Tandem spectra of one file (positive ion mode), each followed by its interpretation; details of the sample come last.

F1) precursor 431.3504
Intense [above 30% of base peak]: 167.070 [C9H11O3+] | Moderate [10-30%]: 57.070 [C4H9+] 71.085 [C5H11+] 85.101 [C6H13+] 151.075 [C9H11O2+] 165.054 [C9H9O3+] 165.091 [C10H13O2+] 193.085 [C11H13O3+] 207.101 [C12H15O3+] 214.107 431.350 [precursor] | Faint [below 10%]: 95.085 [C7H11+] 189.090 [C12H13O2+] 412.283
Annotation: Ion formula C28H47O3+; adduct and structure open. Class: Prenol lipids. RT = 608 s

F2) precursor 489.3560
Intense [above 30% of base peak]: 209.117 [C12H17O3+] 227.127 [C12H19O4+] | Moderate [10-30%]: 139.039 [C7H7O3+] 139.075 [C8H11O2+] 167.070 [C9H11O3+] | Faint [below 10%]: 111.080 121.101 149.096 168.077 181.122 210.120 228.130 448.289
Annotation: Ion formula C30H49O5+; adduct and structure open. Class: Fatty Acyls. RT = 555 s

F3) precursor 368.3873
Intense [above 30% of base peak]: 368.387 [precursor] | Moderate [10-30%]: 130.159 [C8H20N+] | Faint [below 10%]: 57.070 [C4H9+] 74.096 [C4H12N+] 101.059 256.264 [C16H34NO+] 308.294 309.296 312.325 [C20H42NO+ (loss of C4H8)] 313.328
Annotation: Likely formula C24H49NO ([M+H]+, ion C24H50NO+). Class: Fatty Acyls. RT = 612 s.
Chance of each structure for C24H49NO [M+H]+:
- N,N-dibutylhexadecanamide, CCCCCCCCCCCCCCCC(=O)N(CCCC)CCCC: 50%
- something else: 50%

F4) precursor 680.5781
Intense [above 30% of base peak]: 67.054 [C5H7+] 74.096 81.070 [C6H9+] 95.085 [C7H11+] 121.101 261.221 [C18H29O+] 335.257 [C21H35O3+] 339.288 [C21H39O3+] | Moderate [10-30%]: 60.045 93.070 [C7H9+] 119.085 [C9H11+] 135.117 [C10H15+] 243.210 [C18H27+] 599.500 [C39H67O4+ (loss of C2H11NO2)]
Annotation: Ion formula C41H78NO6+; adduct and structure open. RT = 615 s

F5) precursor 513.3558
Intense [above 30% of base peak]: 139.039 [C7H7O3+] | Moderate [10-30%]: 83.049 [C5H7O+] 233.116 [C14H17O3+] | Faint [below 10%]: 95.085 107.049 [C7H7O+] 119.085 140.042 145.101 [C11H13+] 170.154 173.096 205.122 [C13H17O2+] 305.225
Annotation: Ion formula C32H49O5+; adduct and structure open. RT = 573 s

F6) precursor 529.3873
Intense [above 30% of base peak]: 67.054 [C5H7+] 81.070 [C6H9+] 93.070 [C7H9+] 95.085 [C7H11+] 107.049 109.101 [C8H13+] 119.085 [C9H11+] 133.101 135.117 [C10H15+] 147.116 175.148 [C13H19+] 203.143 [C14H19O+] | Moderate [10-30%]: 105.070 [C8H9+] 107.085 [C8H11+]
Annotation: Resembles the [M+H]+ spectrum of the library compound (CC(C(O)C=CC(C)(C)O)C1CCC2(C)C3C(=O)C=C4C(CCC(O)C4(C)C)C3(C)CCC12C, m/z 473.3625); the precursor differs by +C3H4O. So [M+H]+ of C33H52O5. The link is tentative. RT = 550 s

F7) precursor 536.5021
Intense [above 30% of base peak]: 262.252 [C18H32N+] | Moderate [10-30%]: 94.065 [C6H8N+] 263.256 280.263 [C18H34NO+] | Faint [below 10%]: 67.054 [C5H7+] 79.054 81.070 [C6H9+] 91.054 93.070 [C7H9+] 95.085 [C7H11+] 119.085 250.252 [C17H32N+] 256.264 518.493 [C34H64NO2+ (loss of H2O)]
Annotation: Likely formula C34H65NO3 ([M+H]+, ion C34H66NO3+). RT = 629 s

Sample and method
Species: Alternaria
Acquired on: Q Exactive
Study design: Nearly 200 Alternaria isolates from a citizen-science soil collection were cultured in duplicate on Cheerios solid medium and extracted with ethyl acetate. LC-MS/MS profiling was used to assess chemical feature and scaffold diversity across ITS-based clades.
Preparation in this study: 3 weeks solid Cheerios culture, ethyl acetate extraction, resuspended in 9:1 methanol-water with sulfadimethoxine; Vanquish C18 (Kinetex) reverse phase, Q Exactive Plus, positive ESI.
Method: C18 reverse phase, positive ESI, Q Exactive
Extract: ethyl acetate
Time: 3 weeks
Material: fungal culture extract
Study: Chemical and Genetic Fungal Diversity
MassIVE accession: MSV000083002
